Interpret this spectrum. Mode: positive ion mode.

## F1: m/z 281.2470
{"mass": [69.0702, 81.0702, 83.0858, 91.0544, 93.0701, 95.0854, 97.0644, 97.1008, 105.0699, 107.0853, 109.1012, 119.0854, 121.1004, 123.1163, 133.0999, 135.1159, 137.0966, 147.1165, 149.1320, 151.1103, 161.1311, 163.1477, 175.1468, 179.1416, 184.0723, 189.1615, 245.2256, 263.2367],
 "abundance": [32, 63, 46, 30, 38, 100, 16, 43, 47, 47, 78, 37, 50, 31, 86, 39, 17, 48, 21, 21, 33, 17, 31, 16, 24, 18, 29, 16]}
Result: [M+H]+ of FA 18:2, C18H32O2; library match, given at the level the spectrum supports. The chain is known only by its carbons and double bonds. Belongs to fatty acid. Retention 6.8 min.
Peaks: 69.0702 = C5H9+; 81.0702 = C6H9+; 83.0858 = C6H11+; 91.0544 = C7H7+; 93.0701 = C7H9+; 95.0854 = C7H11+; 97.0644 = C6H9O+; 97.1008 = C7H13+; 105.0699 = C8H9+; 107.0853 = C8H11+; 109.1012 = C8H13+; 119.0854 = C9H11+; 121.1004 = C9H13+; 123.1163 = C9H15+; 133.0999 = C10H13+; 135.1159 = C10H15+; 137.0966 = C9H13O+; 147.1165 = C11H15+; 149.1320 = C11H17+; 163.1477 = C12H19+; 245.2256 = C18H29+ (2 H2O lost); 263.2367 = C18H31O+ (H2O lost)

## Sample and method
Species: Mus musculus
Acquired on: maXis
Preparation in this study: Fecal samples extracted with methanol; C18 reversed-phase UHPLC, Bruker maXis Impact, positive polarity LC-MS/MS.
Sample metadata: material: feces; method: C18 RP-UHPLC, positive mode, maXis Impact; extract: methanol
Data set: SEED Mouse Fecal
Keywords: mouse, fecal, SEED
Accession: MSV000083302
